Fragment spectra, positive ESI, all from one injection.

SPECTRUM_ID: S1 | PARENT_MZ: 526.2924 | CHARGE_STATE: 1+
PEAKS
67.0546 ; intensité 24.5 C5H7+
79.0544 ; intensité 21.1 C6H7+
81.0701 ; intensité 16.3 C6H9+
91.0542 ; intensité 25.8 C7H7+
93.0699 ; intensité 23.7 C7H9+
95.0855 ; intensité 13.3 C7H11+
105.0697 ; intensité 14.6 C8H9+
119.0855 ; intensité 15.9 C9H11+
385.2737 ; intensité 100.0 C25H37O3+
386.2759 ; intensité 12.0
Call: Level 3: LPE 22:6 | C27H44NO7P | [M+H]+. Elutes at 12.8 min.

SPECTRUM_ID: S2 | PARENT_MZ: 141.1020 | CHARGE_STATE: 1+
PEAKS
58.0656 ; intensité 23.6 C3H8N+ loss of C4H5NO
59.0608 ; intensité 49.5 C2H7N2+ loss of C5H6O
82.0652 ; intensité 27.1 C5H8N+ loss of C2H5NO
83.0492 ; intensité 15.5 C5H7O+ loss of C2H6N2
98.0713 ; intensité 11.3
99.0553 ; intensité 16.1 C4H7N2O+ loss of C3H6
99.0916 ; intensité 100.0 C5H11N2+ loss of C2H2O
100.0756 ; intensité 14.1 C5H10NO+ loss of C2H3N
116.9718 ; intensité 16.5
141.1021 ; intensité 91.2 C7H13N2O+ precursor
Call: Composition C7H13N2O+; not identified further. Confidence 1.00. Elutes at 12.7 min.

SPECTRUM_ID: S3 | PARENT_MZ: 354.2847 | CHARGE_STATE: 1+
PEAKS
55.9063 ; intensité 4.3
59.0496 ; intensité 23.4 C3H7O+
87.0440 ; intensité 11.6 C4H7O2+
103.0754 ; intensité 100.0 C5H11O2+
106.0149 ; intensité 5.7
Call: Likely formula C17H36O6 ([M+NH4]+, ion C17H40NO6+). Confidence 0.93. Elutes at 11.9 min.
Structure candidates for C17H36O6 [M+NH4]+, most likely first: CCCCOCCOCCOCOCCOCCOCCCC, p=24% | not listed, p=76%

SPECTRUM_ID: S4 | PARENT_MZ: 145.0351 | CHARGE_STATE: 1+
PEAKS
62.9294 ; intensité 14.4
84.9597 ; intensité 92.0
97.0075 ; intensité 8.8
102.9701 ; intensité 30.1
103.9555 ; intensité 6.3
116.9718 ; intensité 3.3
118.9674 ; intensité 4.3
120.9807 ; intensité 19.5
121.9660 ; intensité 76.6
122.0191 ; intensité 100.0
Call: Unknown. Elutes at 13.3 min.

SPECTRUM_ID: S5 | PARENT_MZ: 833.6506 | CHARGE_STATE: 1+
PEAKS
71.0732 ; intensité 4.2
86.0965 ; intensité 86.3 C5H12N+
95.0857 ; intensité 7.5 C7H11+
104.1068 ; intensité 8.5 C5H14NO+
146.9816 ; intensité 100.0 C2H5NaO4P+
184.0732 ; intensité 42.1
650.5853 ; intensité 45.1
651.5308 ; intensité 12.0
774.5799 ; intensité 26.6 C44H82NNaO6P+ loss of C3H9N
833.6475 ; intensité 7.7 C47H91N2NaO6P+ precursor
Call: Likely formula C47H91N2O6P ([M+Na]+, ion C47H91N2NaO6P+). Likely class: Sphingolipids. Confidence 0.96. Elutes at 12.8 min.

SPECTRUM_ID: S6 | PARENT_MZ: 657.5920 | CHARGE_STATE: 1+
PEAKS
105.0697 ; intensité 100.0 C8H9+
117.0696 ; intensité 22.8 C9H9+
131.0854 ; intensité 17.6 C10H11+
355.2996 ; intensité 8.4 C25H39O+
358.3099 ; intensité 97.7 C24H40NO+
359.3138 ; intensité 12.8
375.3359 ; intensité 28.3 C24H43N2O+
384.3260 ; intensité 49.8 C26H42NO+
401.3526 ; intensité 32.7 C26H45N2O+
639.5797 ; intensité 10.6 C42H75N2O2+ loss of H2O
Call: Ion formula probably C42H77N2O3+. Confidence 0.65. Elutes at 10.5 min.

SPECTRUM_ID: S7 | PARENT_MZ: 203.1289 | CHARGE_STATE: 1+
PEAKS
121.0763 ; intensité 8.0 C7H9N2+ loss of C4H6N2
161.0820 ; intensité 7.3 C8H9N4+ loss of C3H6
161.1071 ; intensité 5.8 C10H13N2+ loss of CH2N2
162.1026 ; intensité 23.0 C9H12N3+ loss of C2H3N
163.0866 ; intensité 4.9
163.0983 ; intensité 5.5 C8H11N4+ loss of C3H4
163.1104 ; intensité 5.1 C9H13N3+•
186.1029 ; intensité 25.4 C11H12N3+ loss of NH3
187.0981 ; intensité 18.9 C10H11N4+ loss of CH4
203.1292 ; intensité 100.0 C11H15N4+ precursor
Call: Composition C11H15N4+; not identified further. Confidence 1.00. Elutes at 12.7 min.

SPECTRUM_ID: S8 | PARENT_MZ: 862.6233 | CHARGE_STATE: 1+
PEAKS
86.0963 ; intensité 5.8
146.9815 ; intensité 3.4
252.2683 ; intensité 7.5 C17H34N+
264.2682 ; intensité 100.0 C18H34N+
265.2715 ; intensité 10.0
282.2781 ; intensité 8.4 C18H36NO+
502.4987 ; intensité 3.1 C34H64NO+
520.5102 ; intensité 13.9 C34H66NO2+
Call: [M+H]+ of C46H87NO13. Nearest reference: Hex2Cer 18:1;O2/16:0; the fit is partial. Double-bond positions are not determined. Elutes at 10.3 min.

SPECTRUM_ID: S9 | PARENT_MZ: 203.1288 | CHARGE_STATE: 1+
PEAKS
91.0551 ; intensité 6.1 C7H7+
122.0713 ; intensité 9.6 C6H8N3+ loss of C5H7N
161.0829 ; intensité 9.4 C8H9N4+ loss of C3H6
161.1075 ; intensité 8.8 C10H13N2+ loss of CH2N2
162.1023 ; intensité 14.4 C9H12N3+ loss of C2H3N
162.9064 ; intensité 12.0
163.0980 ; intensité 8.8 C8H11N4+ loss of C3H4
163.1104 ; intensité 8.9 C9H13N3+•
186.1029 ; intensité 26.0 C11H12N3+ loss of NH3
203.1292 ; intensité 100.0 C11H15N4+ precursor
Call: Composition C11H15N4+; not identified further. Confidence 0.93. Elutes at 10.4 min.

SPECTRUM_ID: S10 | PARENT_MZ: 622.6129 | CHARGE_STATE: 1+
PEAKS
82.0652 ; intensité 3.6
236.2372 ; intensité 14.9 C16H30N+
252.2696 ; intensité 9.3 C17H34N+
264.2682 ; intensité 100.0 C18H34N+
265.2717 ; intensité 10.4
282.2784 ; intensité 11.9 C18H36NO+
Call: ceramide; Cer 18:1;O2/22:0; C40H79NO3; [M+H]+. Elutes at 11.5 min.

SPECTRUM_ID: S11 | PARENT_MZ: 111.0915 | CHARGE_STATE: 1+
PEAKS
69.0451 ; intensité 6.0 C3H5N2+ loss of C3H6
70.0654 ; intensité 16.2 C4H8N+ loss of C2H3N
74.0961 ; intensité 0.6
83.0604 ; intensité 1.4 C4H7N2+ loss of C2H4
87.0040 ; intensité 1.0
88.0042 ; intensité 5.1
89.0162 ; intensité 0.5
97.0096 ; intensité 4.4
98.0072 ; intensité 2.2
111.0916 ; intensité 100.0 C6H11N2+ precursor
Call: Composition C6H11N2+; not identified further. Confidence 1.00. Elutes at 11.6 min.

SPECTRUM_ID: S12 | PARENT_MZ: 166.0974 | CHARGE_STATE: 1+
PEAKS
83.0605 ; intensité 21.0 C4H7N2+ loss of C4H5NO
84.0446 ; intensité 5.3 C4H6NO+ loss of C4H6N2
124.0869 ; intensité 100.0 C6H10N3+ loss of C2H2O
125.0710 ; intensité 10.7 C6H9N2O+ loss of C2H3N
125.0823 ; intensité 26.1
148.0869 ; intensité 14.4 C8H10N3+ loss of H2O
166.0972 ; intensité 42.6 C8H12N3O+ precursor
Call: Likely formula C8H11N3O ([M+H]+, ion C8H12N3O+). Confidence 0.89. Elutes at 12.4 min.
Structure candidates for C8H11N3O [M+H]+, most likely first: N-(2,5-dimethylpyrimidin-4-yl)acetamide, CC(=O)Nc1nc(C)ncc1C (in silico), p=9% | CC(=O)Nc1cnc(C)nc1C (in silico), p=4% | CC(=O)Nc1nc(C)cnc1C (in silico), p=4% | not listed, p=83%

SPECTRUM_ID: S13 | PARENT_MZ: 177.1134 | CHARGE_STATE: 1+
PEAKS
91.0540 ; intensité 3.9 C7H7+ loss of C2H6N4
95.0604 ; intensité 5.4 C5H7N2+ loss of C4H6N2
109.0762 ; intensité 3.9 C6H9N2+ loss of C3H4N2
119.0491 ; intensité 14.4
134.0711 ; intensité 4.2 C7H8N3+ loss of C2H5N
135.0658 ; intensité 3.6 C6H7N4+ loss of C3H6
136.0869 ; intensité 21.4 C7H10N3+ loss of C2H3N
159.0913 ; intensité 4.2
160.0868 ; intensité 5.0 C9H10N3+ loss of NH3
177.1137 ; intensité 100.0 C9H13N4+ precursor
Call: Composition C9H13N4+; not identified further. Confidence 0.93. Elutes at 10.4 min.

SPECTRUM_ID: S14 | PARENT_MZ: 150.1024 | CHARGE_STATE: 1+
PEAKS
68.0497 ; intensité 4.9 C4H6N+ loss of C4H6N2
69.0450 ; intensité 8.6 C3H5N2+ loss of C5H7N
83.0602 ; intensité 7.7 C4H7N2+ loss of C4H5N
109.0759 ; intensité 28.0 C6H9N2+ loss of C2H3N
110.0599 ; intensité 6.4
110.0839 ; intensité 15.8
123.0913 ; intensité 5.7 C7H11N2+ loss of HCN
133.0759 ; intensité 22.2 C8H9N2+ loss of NH3
134.0709 ; intensité 5.1 C7H8N3+ loss of CH4
150.1024 ; intensité 100.0 C8H12N3+ precursor
Call: Composition C8H12N3+; not identified further. Confidence 1.00. Elutes at 10.6 min.

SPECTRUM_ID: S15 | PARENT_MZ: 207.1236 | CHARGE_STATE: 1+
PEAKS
83.0604 ; intensité 23.0 C4H7N2+
115.9639 ; intensité 21.9
124.0869 ; intensité 31.3 C6H10N3+ loss of C4H5NO
133.9747 ; intensité 4.8
148.0862 ; intensité 27.9 C8H10N3+ loss of C2H5NO
149.0710 ; intensité 13.1 C8H9N2O+ loss of C2H6N2
165.1133 ; intensité 100.0 C8H13N4+ loss of C2H2O
166.0977 ; intensité 25.8 C8H12N3O+ loss of C2H3N
190.0973 ; intensité 7.0 C10H12N3O+ loss of NH3
207.1241 ; intensité 33.0 C10H15N4O+ precursor
Call: Likely formula C10H14N4O ([M+H]+, ion C10H15N4O+). Confidence 0.78. Elutes at 10.5 min.

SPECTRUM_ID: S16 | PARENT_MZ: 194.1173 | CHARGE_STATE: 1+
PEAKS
58.0656 ; intensité 15.7 C3H8N+
89.0596 ; intensité 2.4
128.9505 ; intensité 2.4
135.0439 ; intensité 53.6 C8H7O2+ loss of C3H9N
141.9705 ; intensité 5.5
142.9783 ; intensité 6.8
146.9613 ; intensité 3.0
170.9730 ; intensité 13.0
176.9718 ; intensité 3.9
194.1174 ; intensité 100.0 C11H16NO2+ precursor
Call: Composition C11H16NO2+; not identified further. Confidence 0.99. Elutes at 13.6 min.
Structure candidates, most likely first: 4-[2-(methylamino)propyl]benzoic acid, CNC(C)Cc1ccc(C(=O)O)cc1 as [M+H]+, p=6% | 3,4-Methylenedioxy-N-methylamphetamine (MDMA), CNC(C)Cc1ccc2c(c1)OCO2 as [M+H]+, p=6% | (4-carboxyphenyl)methyl-trimethylazanium, C[N+](C)(C)Cc1ccc(C(=O)O)cc1 as [M]+, p=5% | not listed, p=83%

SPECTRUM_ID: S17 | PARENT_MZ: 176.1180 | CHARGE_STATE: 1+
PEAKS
134.0711 ; intensité 6.1 C7H8N3+ loss of C3H6
135.0916 ; intensité 7.0 C8H11N2+ loss of C2H3N
176.1185 ; intensité 100.0 C10H14N3+ precursor
Call: Composition C10H14N3+; not identified further. Confidence 1.00. Elutes at 11.8 min.

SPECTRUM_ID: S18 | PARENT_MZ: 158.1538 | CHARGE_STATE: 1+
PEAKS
57.0703 ; intensité 5.2 C4H9+
90.9765 ; intensité 24.9
102.0913 ; intensité 34.6 C5H12NO+ loss of C4H8
115.1223 ; intensité 2.0
158.1540 ; intensité 100.0 C9H20NO+ precursor
Call: Likely formula C9H19NO ([M+H]+, ion C9H20NO+). Confidence 0.99. Elutes at 11.1 min.
Structure candidates for C9H19NO [M+H]+, most likely first: 3-methyl-N-(2-methylpropyl)butanamide, CC(C)CNC(=O)CC(C)C, p=4% | N,N-dibutylformamide, CCCCN(C=O)CCCC, p=4% | N-(2-methylpropyl)pentanamide, CCCCC(=O)NCC(C)C, p=4% | not listed, p=88%

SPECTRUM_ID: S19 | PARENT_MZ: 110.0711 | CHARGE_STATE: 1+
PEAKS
68.0497 ; intensité 0.8 C4H6N+ loss of CH2N2
69.0450 ; intensité 7.4 C3H5N2+ loss of C2H3N
70.0654 ; intensité 3.3 C4H8N+ loss of CN2
83.0604 ; intensité 1.8 C4H7N2+ loss of HCN
87.0040 ; intensité 6.5
88.0041 ; intensité 0.5
93.0446 ; intensité 3.6 C5H5N2+ loss of NH3
96.0093 ; intensité 0.9
110.0712 ; intensité 100.0 C5H8N3+ precursor
Call: Composition C5H8N3+; not identified further. Confidence 1.00. Elutes at 12.7 min.

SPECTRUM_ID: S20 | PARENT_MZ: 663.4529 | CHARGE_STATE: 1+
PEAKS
57.0703 ; intensité 15.6
327.0774 ; intensité 22.2 C18H16O4P+
383.1405 ; intensité 40.0 C22H24O4P+
439.2029 ; intensité 61.8 C26H32O4P+
440.2065 ; intensité 7.8
495.2654 ; intensité 100.0 C30H40O4P+
496.2683 ; intensité 16.1
551.3280 ; intensité 48.5 C34H48O4P+
552.3306 ; intensité 8.3
607.3912 ; intensité 25.2 C38H56O4P+ loss of C4H8
Call: [M+H]+, C42H63O4P, CC(C)(C)c1cc(C(C)(C)C)ccc1OP(=O)(Oc1ccc(C(C)(C)C)cc1C(C)(C)C)Oc1ccc(C(C)(C)C)cc1C(C)(C)C, Tris(2,4-di-tert-butylphenyl)phosphate [level 2]. Elutes at 11.2 min.

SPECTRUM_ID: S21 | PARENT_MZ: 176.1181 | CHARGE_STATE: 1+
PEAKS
90.9554 ; intensité 5.2
135.0914 ; intensité 9.5 C8H11N2+ loss of C2H3N
136.0997 ; intensité 5.4 C8H12N2+•
158.0715 ; intensité 8.2
176.1180 ; intensité 100.0 C10H14N3+ precursor
Call: Composition C10H14N3+; not identified further. Confidence 0.94. Elutes at 12.4 min.

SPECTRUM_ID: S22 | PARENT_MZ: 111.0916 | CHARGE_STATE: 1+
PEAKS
69.0450 ; intensité 4.7 C3H5N2+ loss of C3H6
70.0654 ; intensité 14.4 C4H8N+ loss of C2H3N
83.0606 ; intensité 1.4 C4H7N2+ loss of C2H4
87.0038 ; intensité 2.0
88.0044 ; intensité 3.0
89.0022 ; intensité 0.5
97.0093 ; intensité 4.2
111.0916 ; intensité 100.0 C6H11N2+ precursor
Call: Composition C6H11N2+; not identified further. Confidence 1.00. Elutes at 12.1 min.

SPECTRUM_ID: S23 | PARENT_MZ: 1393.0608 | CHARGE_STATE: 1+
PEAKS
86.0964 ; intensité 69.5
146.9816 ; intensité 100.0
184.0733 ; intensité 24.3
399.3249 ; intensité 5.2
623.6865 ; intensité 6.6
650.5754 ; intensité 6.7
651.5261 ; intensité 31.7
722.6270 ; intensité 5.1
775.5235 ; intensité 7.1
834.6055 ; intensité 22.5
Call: No annotation. Elutes at 10.3 min.

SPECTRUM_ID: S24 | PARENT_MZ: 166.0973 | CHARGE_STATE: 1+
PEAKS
83.0604 ; intensité 18.4 C4H7N2+ loss of C4H5NO
84.0444 ; intensité 4.0 C4H6NO+ loss of C4H6N2
124.0869 ; intensité 100.0 C6H10N3+ loss of C2H2O
125.0710 ; intensité 10.7 C6H9N2O+ loss of C2H3N
125.0822 ; intensité 23.3
148.0868 ; intensité 10.6 C8H10N3+ loss of H2O
149.0820 ; intensité 4.9
166.0972 ; intensité 37.8 C8H12N3O+ precursor
Call: Likely formula C8H11N3O ([M+H]+, ion C8H12N3O+). Confidence 0.89. Elutes at 11.9 min.
Structure candidates for C8H11N3O [M+H]+, most likely first: N-(2,5-dimethylpyrimidin-4-yl)acetamide, CC(=O)Nc1nc(C)ncc1C (in silico), p=9% | CC(=O)Nc1cnc(C)nc1C (in silico), p=4% | CC(=O)Nc1nc(C)cnc1C (in silico), p=4% | not listed, p=83%

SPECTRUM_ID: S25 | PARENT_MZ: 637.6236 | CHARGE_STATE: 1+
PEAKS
100.1119 ; intensité 100.0 C6H14N+
117.1385 ; intensité 19.6 C6H17N2+
282.0556 ; intensité 6.1
338.3383 ; intensité 6.1
355.3678 ; intensité 58.4 C22H47N2O+
364.3555 ; intensité 5.3 C24H46NO+
381.3833 ; intensité 55.0 C24H49N2O+
434.2930 ; intensité 5.9
619.6096 ; intensité 54.2
620.6179 ; intensité 16.9
Call: Likely formula C40H80N2O3 ([M+H]+, ion C40H81N2O3+). Likely class: Fatty Acyls. Confidence 0.97. Elutes at 10.7 min.

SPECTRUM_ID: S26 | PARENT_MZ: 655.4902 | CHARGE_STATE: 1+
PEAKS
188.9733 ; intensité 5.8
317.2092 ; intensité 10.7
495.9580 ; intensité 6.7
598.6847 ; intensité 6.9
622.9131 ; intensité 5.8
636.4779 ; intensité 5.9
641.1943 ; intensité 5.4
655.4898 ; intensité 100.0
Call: Unassigned. Elutes at 11.0 min.

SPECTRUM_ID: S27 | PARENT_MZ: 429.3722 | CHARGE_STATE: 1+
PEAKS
57.0703 ; intensité 13.7 C4H9+
71.0857 ; intensité 12.4 C5H11+
85.1012 ; intensité 7.3 C6H13+
149.0959 ; intensité 10.0 C10H13O+
163.1115 ; intensité 21.5 C11H15O+
165.0909 ; intensité 100.0 C10H13O2+
177.0908 ; intensité 11.3 C11H13O2+
191.1063 ; intensité 11.7 C12H15O2+
205.1221 ; intensité 13.6 C13H17O2+
429.3721 ; intensité 28.9 C29H49O2+ precursor
Call: Composition C29H49O2+; not identified further. Confidence 0.99. Elutes at 10.5 min.

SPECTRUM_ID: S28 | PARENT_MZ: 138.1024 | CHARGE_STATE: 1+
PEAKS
56.0499 ; intensité 4.3 C3H6N+ loss of C4H6N2
57.0451 ; intensité 2.0 C2H5N2+ loss of C5H7N
80.0496 ; intensité 2.3 C5H6N+ loss of C2H6N2
95.0604 ; intensité 2.1 C5H7N2+ loss of C2H5N
96.0555 ; intensité 2.1 C4H6N3+ loss of C3H6
96.0807 ; intensité 3.2 C6H10N+ loss of CH2N2
97.0760 ; intensité 10.4 C5H9N2+ loss of C2H3N
110.0713 ; intensité 2.9 C5H8N3+ loss of C2H4
121.0760 ; intensité 3.8 C7H9N2+ loss of NH3
138.1024 ; intensité 100.0 C7H12N3+ precursor
Call: Composition C7H12N3+; not identified further. Confidence 1.00. Elutes at 12.7 min.

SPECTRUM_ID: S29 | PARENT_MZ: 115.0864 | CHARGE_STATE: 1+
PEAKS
56.0500 ; intensité 33.3 C3H6N+ loss of C2H5NO
59.0607 ; intensité 42.2 C2H7N2+ loss of C3H4O
60.0447 ; intensité 3.6
70.0655 ; intensité 20.4 C4H8N+ loss of CH3NO
73.0762 ; intensité 100.0 C3H9N2+ loss of C2H2O
74.0602 ; intensité 8.9 C3H8NO+ loss of C2H3N
74.0966 ; intensité 5.1
91.0573 ; intensité 5.2
115.0866 ; intensité 7.6 C5H11N2O+ precursor
Call: Likely formula C5H10N2O ([M+H]+, ion C5H11N2O+). Confidence 0.96. Elutes at 11.3 min.
Structure candidates for C5H10N2O [M+H]+, most likely first: N-ethanimidoyl-N-methylacetamide, CC(=N)N(C)C(C)=O, p=6% | N-(1-aminopropylidene)acetamide, CCC(N)=NC(C)=O, p=5% | not listed, p=89%

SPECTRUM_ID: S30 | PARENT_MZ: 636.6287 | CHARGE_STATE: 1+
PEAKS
121.1012 ; intensité 3.6
250.2527 ; intensité 14.5 C17H32N+
252.2676 ; intensité 10.8 C17H34N+
264.2679 ; intensité 100.0 C18H34N+
265.2701 ; intensité 4.6
282.2780 ; intensité 11.7 C18H36NO+
297.8138 ; intensité 3.0
302.9261 ; intensité 3.5
618.6198 ; intensité 4.6 C41H80NO2+ loss of H2O
Call: Fragments are those of a ceramide. Mass fits Cer 18:1;O2/23:0, C41H81NO3, as [M+H]+. Elutes at 12.6 min.

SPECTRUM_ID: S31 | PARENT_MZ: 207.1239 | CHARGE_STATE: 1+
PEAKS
83.0605 ; intensité 14.7 C4H7N2+
89.9969 ; intensité 5.7
124.0870 ; intensité 13.7 C6H10N3+ loss of C4H5NO
148.0873 ; intensité 24.2 C8H10N3+ loss of C2H5NO
164.1180 ; intensité 6.9 C9H14N3+ loss of HNCO
165.1133 ; intensité 100.0 C8H13N4+ loss of C2H2O
166.0972 ; intensité 22.1 C8H12N3O+ loss of C2H3N
207.1243 ; intensité 14.2 C10H15N4O+ precursor
Call: Likely formula C10H14N4O ([M+H]+, ion C10H15N4O+). Confidence 0.81. Elutes at 11.2 min.

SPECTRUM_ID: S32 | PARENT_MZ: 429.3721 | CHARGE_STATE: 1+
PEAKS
57.0703 ; intensité 10.7 C4H9+
71.0858 ; intensité 10.9 C5H11+
85.1011 ; intensité 5.8 C6H13+
149.0960 ; intensité 8.1 C10H13O+
163.1116 ; intensité 17.4 C11H15O+
165.0909 ; intensité 100.0 C10H13O2+
177.0911 ; intensité 9.3 C11H13O2+
191.1065 ; intensité 10.2 C12H15O2+
205.1221 ; intensité 11.9 C13H17O2+
429.3722 ; intensité 34.9 C29H49O2+ precursor
Call: Composition C29H49O2+; not identified further. Confidence 0.99. Elutes at 11.0 min.
Structure candidates, most likely first: Cc1c(C)c2c(c(C)c1O)C=CC(C)(CCCC(C)CCCC(C)CCCC(C)C)O2 as [M+H]+, p=12% | Tocopherylquinone, CC1=C(C)C(=O)C(CCC(C)(O)CCCC(C)CCCC(C)CCCC(C)C)=C(C)C1=O as [M+H-H2O]+, p=9% | Cc1c(C)c2c(c(C)c1O)CCC(C)(CCCC(C)CCCC(C)CCCC(C)(C)O)O2 as [M+H-H2O]+, p=4% | 13-hydroxy-alpha-tocopherol, Cc1c(C)c2c(c(C)c1O)CCC(C)(CCCC(C)CCCC(C)CCCC(C)CO)O2 as [M+H-H2O]+, p=3% | not listed, p=72%

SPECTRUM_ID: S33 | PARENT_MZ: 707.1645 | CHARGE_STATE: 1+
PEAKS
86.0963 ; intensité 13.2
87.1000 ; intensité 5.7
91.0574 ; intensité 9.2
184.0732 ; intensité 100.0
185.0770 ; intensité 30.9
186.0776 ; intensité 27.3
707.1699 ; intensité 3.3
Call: No confident match or formula. Elutes at 10.1 min.

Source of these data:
Sample origin: Homo sapiens
Mass spectrometer: Q Exactive
Study design: NIST SRM-1950 human plasma reference material was extracted with 80% ethanol and run on five different C18 UHPLC columns with a Q-Exactive. The design compares column chemistry and particle size across a serial dilution series.
Sample metadata: extract: 80% ethanol; method: Kinetex 1.3 um C18; material: serum (NIST SRM 1950); dose: dilution factor 1
Dataset: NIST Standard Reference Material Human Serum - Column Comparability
Tags: GNPS, NIST, Serum, Chromatography
Repository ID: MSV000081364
